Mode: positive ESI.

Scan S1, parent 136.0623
tall (> 33 %) | 136.0624 [C5H6N5+ precursor]
medium (8–33 %) | 119.0347 [C5H3N4+]
short (≤ 8 %) | 91.0549,94.0406 [C4H4N3+],110.0342,112.0796
Identity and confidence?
Composition C5H6N5+; not identified further. Class: Imidazopyrimidines. Confidence 1.00. Retention 0.5 min.

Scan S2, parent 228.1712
tall (> 33 %) | 211.1450 [C11H19N2O2+],228.1700 [C11H22N3O2+ precursor]
medium (8–33 %) | 84.0810 [C5H10N+],86.0972 [C5H12N+],99.0913 [C5H11N2+],127.0871 [C6H11N2O+],183.1514,212.1505
short (≤ 8 %) | 82.0648 [C5H8N+],110.0695,112.0761 [C6H10NO+],120.0826,129.1017 [C6H13N2O+],138.1282 [C9H16N+]
Which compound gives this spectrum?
Ion C11H22N3O2+, likely [M+H]+ of C11H21N3O2; structure open. Confidence 0.76. Retention 0.6 min.
Structure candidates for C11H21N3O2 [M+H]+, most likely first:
  0.06 CC(C)CC1NC(=O)C(CCCN)NC1=O (in silico)
  0.04 3-(4-aminobutyl)-6-propan-2-ylpiperazine-2,5-dione, CC(C)C1NC(=O)C(CCCCN)NC1=O (in silico)
  0.90 other

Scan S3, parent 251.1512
tall (> 33 %) | 110.0716 [C5H8N3+],195.1135 [C10H15N2O2+],251.1515 [C12H19N4O2+ precursor]
medium (8–33 %) | 86.0962 [C5H12N+],125.0703 [C6H9N2O+],167.1185 [C9H15N2O+],178.1338 [C10H16N3+]
short (≤ 8 %) | 82.0529,83.0602 [C4H7N2+],84.0806 [C5H10N+],98.0598 [C5H8NO+],166.0606 [C7H8N3O2+],194.1303,223.1575
Best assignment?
Composition C12H19N4O2+; not identified further. Class: Carboxylic acids and derivatives. Confidence 0.97. Retention 0.6 min.

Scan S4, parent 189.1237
tall (> 33 %) | 86.0969 [C5H12N+],132.1027 [C6H14NO2+],143.1190 [C7H15N2O+],189.1250 [C8H17N2O3+ precursor]
medium (8–33 %) | 120.0825,171.1118
short (≤ 8 %) | 84.0800 [C5H10N+],87.0990,110.0699,111.0806,133.1038,144.1244,156.0777,186.1357
Identity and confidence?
Ion C8H17N2O3+, likely [M+H]+ of C8H16N2O3; structure open. Class: Carboxylic acids and derivatives. Confidence 0.96. Retention 0.9 min.
Structure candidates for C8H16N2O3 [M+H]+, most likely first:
  0.17 Gly-Ile, CCC(C)C(NC(=O)CN)C(=O)O
  0.83 other

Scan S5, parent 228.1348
tall (> 33 %) | 86.0968 [C5H12N+],211.1085 [C10H15N2O3+]
medium (8–33 %) | 84.0809 [C5H10N+],116.0718 [C5H10NO2+],129.1033 [C6H13N2O+],141.1015 [C7H13N2O+],147.1128 [C6H15N2O2+],169.0984 [C8H13N2O2+],185.1648,212.1116
short (≤ 8 %) | 85.0398 [C3H5N2O+],113.1063,120.0810 [C8H10N+],156.0778 [C6H10N3O2+]
Identity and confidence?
Ion C10H18N3O3+, likely [M+H]+ of C10H17N3O3; structure open. Class: Carboxylic acids and derivatives. Confidence 0.91. Retention 1.0 min.
Structure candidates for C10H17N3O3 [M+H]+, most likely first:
  0.30 CC(C)CC1NC(=O)C(CC(N)=O)NC1=O
  0.12 Cordycedipeptide A, CCC(C)C1NC(=O)C(CC(N)=O)NC1=O
  0.58 other

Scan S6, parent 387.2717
tall (> 33 %) | 387.2723 [C17H35N6O4+ precursor]
medium (8–33 %) | 188.0720 [C11H10NO2+]
short (≤ 8 %) | 86.0949,98.0613 [C5H8NO+],112.0878 [C5H10N3+],118.0644 [C8H8N+],140.0818 [C6H10N3O+],146.0600 [C9H8NO+],157.1079 [C6H13N4O+],205.1008,211.1588,274.1884 [C11H24N5O3+],370.2474 [C17H32N5O4+],385.2567
What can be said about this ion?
Ion C17H35N6O4+, likely [M+H]+ of C17H34N6O4; structure open. Class: Polypeptides. Confidence 0.93. Retention 1.3 min.

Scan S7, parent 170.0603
tall (> 33 %) | 170.0610 [C11H8NO+ precursor]
medium (8–33 %) | 115.0548 [C9H7+]
short (≤ 8 %) | 86.0973,98.0966,109.0663,111.0790,116.0475,123.0940,126.0893,140.0503 [C10H6N+],141.0563,142.0660 [C10H8N+],143.0730,143.1193
What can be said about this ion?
Ion C11H8NO+, likely [M+H]+ of C11H7NO; structure open. Confidence 0.91. Retention 1.4 min.
Structure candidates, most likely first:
  0.09 3-amino-2-naphthoic acid, Nc1cc2ccccc2cc1C(=O)O as [M+H-H2O]+
  0.05 furoquinoline, c1cnc2c(c1)ccc1occc12 as [M+H]+
  0.86 other

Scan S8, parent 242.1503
tall (> 33 %) | 84.0452 [C4H6NO+],84.0808 [C5H10N+],86.0974 [C5H12N+],121.0654 [C8H9O+],129.1026 [C6H13N2O+],175.1161,186.1239 [C8H16N3O2+],197.1294 [C10H17N2O2+],225.1233 [C11H17N2O3+]
medium (8–33 %) | 116.0710 [C5H10NO2+],121.0820,129.0655 [C5H9N2O2+],164.1104,197.0804
What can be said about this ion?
Ion formula probably C11H20N3O3+. Class: Carboxylic acids and derivatives. Confidence 0.61. Retention 1.9 min.

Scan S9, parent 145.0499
tall (> 33 %) | 85.0284 [C4H5O2+],97.0286 [C5H5O2+]
medium (8–33 %) | 81.0338 [C5H5O+],84.9601,99.0432,109.0282 [C6H5O2+],118.0658,125.9908,127.0387 [C6H7O3+],128.0492,145.0505 [C6H9O4+ precursor]
short (≤ 8 %) | 121.0504,122.0162,124.0130
What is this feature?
Composition C6H9O4+; not identified further. Confidence 1.00. Retention 2.0 min.

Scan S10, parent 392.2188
tall (> 33 %) | 86.0965 [C5H12N+],183.1497 [C10H19N2O+],185.1661 [C10H21N2O+],211.1453 [C11H19N2O2+],331.6724,381.2063,381.7079,392.2186 [C20H30N3O5+ precursor]
medium (8–33 %) | 84.0804 [C5H10N+],120.0809 [C8H10N+],129.1025 [C6H13N2O+],213.1239 [C10H17N2O3+],213.1607 [C11H21N2O2+],295.1661 [C15H23N2O4+]
Which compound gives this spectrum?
Ion C20H30N3O5+, likely [M+H]+ of C20H29N3O5; structure open. Confidence 0.98. Retention 2.5 min.
Structure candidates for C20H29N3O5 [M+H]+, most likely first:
  0.07 Pro-Ile-Tyr, CCC(C)C(NC(=O)C1CCCN1)C(=O)NC(Cc1ccc(O)cc1)C(=O)O
  0.07 Pro-Leu-Tyr, CC(C)CC(NC(=O)C1CCCN1)C(=O)NC(Cc1ccc(O)cc1)C(=O)O
  0.86 other

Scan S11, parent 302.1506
tall (> 33 %) | 132.0812 [C9H10N+],159.0922 [C10H11N2+],285.1246 [C16H17N2O3+]
medium (8–33 %) | 86.0967,114.0553,116.0707,130.0656,142.0654,143.1190,144.0815 [C10H10N+],160.0959,170.0608 [C11H8NO+],286.1266,302.1519 [C16H20N3O3+ precursor]
What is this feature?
Tentative: trp-pro (C16H19N3O3, [M+H]+), NC(Cc1c[nH]c2ccccc12)C(=O)N1CCCC1C(=O)O, or a close isomer. Retention 2.5 min.

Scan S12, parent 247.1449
tall (> 33 %) | 120.0810 [C8H10N+],174.1280 [C12H16N+],219.1499 [C13H19N2O+],247.1456 [C14H19N2O2+ precursor]
medium (8–33 %) | 100.0770,113.0339 [C4H5N2O2+],220.1551
short (≤ 8 %) | 84.0818 [C5H10N+],86.0963 [C5H12N+],103.0534 [C8H7+],115.0532,118.0694,201.1035 [C12H13N2O+],202.1267
What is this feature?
Composition C14H19N2O2+; not identified further. Class: Carboxylic acids and derivatives. Confidence 0.98. Retention 2.8 min.

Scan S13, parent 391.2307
tall (> 33 %) | 177.0888 [C7H9N6+],207.1002 [C8H11N6O+],283.1524 [C13H21N3O4+•]
short (≤ 8 %) | 123.0806,130.0667,178.0872 [C10H12NO2+],207.0325,208.0997,223.0610,253.1433,284.1575,299.0627,305.1143,318.1579
Identity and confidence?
Neutral formula C15H30N6O6 ([M+H]+); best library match Hexa(methoxymethyl)melamine, SMILES COCN(COC)c1nc(N(COC)COC)nc(N(COC)COC)n1. Retention 3.2 min.

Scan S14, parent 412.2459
tall (> 33 %) | 104.1072 [C5H14NO+],125.0017,184.0730 [C5H15NO4P+],412.2501 [C18H39NO7P+ precursor]
medium (8–33 %) | 86.0943,120.0812 [C8H10N+],132.0639,172.1347,185.0801 [C9H13O4+],223.1006,239.0571,410.1709,410.2159,410.7093
Best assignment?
[M+H]+ of LPC 10:0, C18H38NO7P (rule-based lipid annotation). Retention 3.2 min.

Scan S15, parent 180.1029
tall (> 33 %) | 120.0805 [C8H10N+],180.1029 [C10H14NO2+ precursor]
medium (8–33 %) | 94.0644 [C6H8N+],162.0911 [C10H12NO+]
short (≤ 8 %) | 93.0611,96.0808 [C6H10N+],121.0829,135.0819,135.1006,139.0419,139.9639,163.0734,166.0471,175.0984
Annotation?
Ion C10H14NO2+, likely [M+H]+ of C10H13NO2; structure open. Confidence 0.95. Retention 3.3 min.

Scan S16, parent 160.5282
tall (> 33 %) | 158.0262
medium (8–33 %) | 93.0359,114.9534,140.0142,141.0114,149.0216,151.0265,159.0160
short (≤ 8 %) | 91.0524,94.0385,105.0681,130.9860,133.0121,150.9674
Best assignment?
Not annotated. Retention 3.6 min.

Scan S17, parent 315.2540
tall (> 33 %) | 95.0854 [C7H11+],279.2342 [C18H31O2+]
medium (8–33 %) | 81.0695 [C6H9+],99.0810 [C6H11O+],109.1010 [C8H13+],113.0972 [C7H13O+],121.1025,123.1169 [C9H15+],131.1060 [C7H15O2+],135.1184,147.1159,149.1330 [C11H17+],209.1550,261.2255
Best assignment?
Ion C18H35O4+, likely [M+H]+ of C18H34O4; structure open. Confidence 0.76. Retention 4.2 min.
Structure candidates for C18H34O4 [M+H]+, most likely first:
  0.10 18-hydroxy-(9,10)-epoxy-octadecanoate, O=C(O)CCCCCCCC1OC1CCCCCCCCO
  0.90 other

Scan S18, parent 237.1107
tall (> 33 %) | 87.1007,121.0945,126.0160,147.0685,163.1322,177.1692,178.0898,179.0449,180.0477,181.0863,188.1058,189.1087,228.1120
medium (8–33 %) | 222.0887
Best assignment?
Not annotated. Retention 4.3 min.

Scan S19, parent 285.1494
tall (> 33 %) | 105.0338 [C7H5O+],229.0859 [C14H13O3+]
medium (8–33 %) | 230.0893
short (≤ 8 %) | 77.0378,101.0601,106.0367,117.0602,125.1329,137.0956,139.0792,181.0475,225.1488,243.1382,252.0598
Identity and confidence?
Ion C18H21O3+, likely [M+H]+ of C18H20O3; structure open. Confidence 0.97. Retention 5.2 min.
Structure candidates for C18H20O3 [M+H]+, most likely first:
  0.25 (2-tert-butyl-4-methoxyphenyl) benzoate, COc1ccc(OC(=O)c2ccccc2)c(C(C)(C)C)c1
  0.75 other

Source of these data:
Organism or sample type: Gordonibacter pamelaeae
Instrument: maXis
Preparation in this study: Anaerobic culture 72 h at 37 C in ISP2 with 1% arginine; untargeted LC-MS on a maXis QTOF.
Sample: medium: ISP2 with 1% arginine; strain: 3C; method: maXis; setting: anaerobic, 37 C; time: 72 h
Data set: UCSF E lenta cultures of 30 isolates
